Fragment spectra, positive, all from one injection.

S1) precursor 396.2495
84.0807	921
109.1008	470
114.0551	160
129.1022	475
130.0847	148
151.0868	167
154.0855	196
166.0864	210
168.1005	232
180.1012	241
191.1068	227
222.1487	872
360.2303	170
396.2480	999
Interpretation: Assigned ions: 222.1487 C13H20NO2+, 191.1068 C12H15O2+, 180.1012 C10H14NO2+, 129.1022 C6H13N2O+, 109.1008 C8H13+, 84.0807 C5H10N+. C20H34N3O5+; most likely C20H33N3O5 as [M+H]+. No structure assigned. Likely class: Carboxylic acids and derivatives. Observed at 4.4 min.

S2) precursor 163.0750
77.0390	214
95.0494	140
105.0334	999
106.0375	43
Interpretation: Fragment formulas: 105.0334 C7H5O+, 95.0494 C6H7O+, 77.0390 C6H5+. Composition C10H11O2+; not identified further. Observed at 4.4 min.
Chance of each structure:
  30% Benzoylacetone, CC(=O)CC(=O)c1ccccc1 as [M+H]+
  5% 2-hydroxypropyl benzoate, CC(O)COC(=O)c1ccccc1 as [M+H-H2O]+
  4% Allyl benzoate, C=CCOC(=O)c1ccccc1 as [M+H]+
  61% something else

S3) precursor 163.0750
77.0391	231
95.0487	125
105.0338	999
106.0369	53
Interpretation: Fragments: 105.0338 C7H5O+, 95.0487 C6H7O+, 77.0391 C6H5+. Composition C10H11O2+; not identified further. Observed at 4.4 min.
Chance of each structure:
  30% Benzoylacetone, CC(=O)CC(=O)c1ccccc1 as [M+H]+
  5% 2-hydroxypropyl benzoate, CC(O)COC(=O)c1ccccc1 as [M+H-H2O]+
  4% Allyl benzoate, C=CCOC(=O)c1ccccc1 as [M+H]+
  61% something else

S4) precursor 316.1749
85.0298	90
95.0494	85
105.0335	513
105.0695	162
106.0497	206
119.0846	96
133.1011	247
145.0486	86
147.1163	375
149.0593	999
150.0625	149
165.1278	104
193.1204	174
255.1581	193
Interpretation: Assigned ions: 149.0593 C9H9O2+, 147.1163 C11H15+, 105.0335 C7H5O+. Composition C15H26NO6+; not identified further. Observed at 4.5 min.

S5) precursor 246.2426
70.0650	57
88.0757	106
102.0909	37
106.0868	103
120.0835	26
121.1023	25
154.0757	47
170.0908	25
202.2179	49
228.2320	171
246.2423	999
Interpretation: Composition C14H32NO2+; not identified further. Observed at 4.5 min.

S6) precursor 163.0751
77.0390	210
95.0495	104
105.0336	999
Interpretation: Fragments: 105.0336 C7H5O+, 95.0495 C6H7O+, 77.0390 C6H5+. Composition C10H11O2+; not identified further. Observed at 4.5 min.
Chance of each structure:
  20% Allyl benzoate, C=CCOC(=O)c1ccccc1 as [M+H]+
  11% Benzoylacetone, CC(=O)CC(=O)c1ccccc1 as [M+H]+
  6% 3-hydroxypropyl benzoate, O=C(OCCCO)c1ccccc1 as [M+H-H2O]+
  63% something else

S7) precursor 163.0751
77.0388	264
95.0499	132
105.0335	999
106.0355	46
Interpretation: Peaks explained: 105.0335 C7H5O+, 77.0388 C6H5+. Composition C10H11O2+; not identified further. Observed at 4.6 min.

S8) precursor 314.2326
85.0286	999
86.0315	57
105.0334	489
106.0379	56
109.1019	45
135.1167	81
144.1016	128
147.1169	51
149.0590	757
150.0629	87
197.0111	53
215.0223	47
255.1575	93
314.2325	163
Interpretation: acylcarnitine; CAR 10:1; C17H31NO4; [M+H]+. Observed at 4.6 min.

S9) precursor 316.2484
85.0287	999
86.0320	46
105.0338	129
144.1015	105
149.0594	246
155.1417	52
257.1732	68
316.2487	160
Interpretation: Fragment formulas: 149.0594 C9H9O2+, 85.0287 C4H5O2+. CAR 10:0, C17H33NO4, [M+H]+; acylcarnitine by its class-specific fragments. Observed at 4.9 min.

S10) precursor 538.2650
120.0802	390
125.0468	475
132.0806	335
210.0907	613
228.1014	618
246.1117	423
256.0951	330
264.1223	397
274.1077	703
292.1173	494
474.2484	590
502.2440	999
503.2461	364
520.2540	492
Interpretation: Main product ions: 502.2440 C27H36NO8+, 274.1077 C15H16NO4+. Ion formula probably C27H40NO10+. Observed at 4.9 min.

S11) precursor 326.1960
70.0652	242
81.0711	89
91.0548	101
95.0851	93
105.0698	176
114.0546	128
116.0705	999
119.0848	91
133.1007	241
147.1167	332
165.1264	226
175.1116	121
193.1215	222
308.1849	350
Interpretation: Fragments: 308.1849 C17H26NO4+, 116.0705 C5H10NO2+. Composition C17H28NO5+; not identified further. Observed at 5.1 min.

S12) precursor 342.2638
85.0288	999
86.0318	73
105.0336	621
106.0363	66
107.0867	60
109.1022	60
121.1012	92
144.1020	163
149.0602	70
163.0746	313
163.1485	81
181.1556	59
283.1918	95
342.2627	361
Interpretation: Fragment formulas: 105.0336 C7H5O+, 85.0288 C4H5O2+. acylcarnitine; CAR 12:1; C19H35NO4; [M+H]+. Observed at 5.1 min.

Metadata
Organism or sample type: Homo sapiens
Acquired on: maXis
Method: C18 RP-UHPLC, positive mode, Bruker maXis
Material: infant stool
Clinical group: preterm infant
Dataset: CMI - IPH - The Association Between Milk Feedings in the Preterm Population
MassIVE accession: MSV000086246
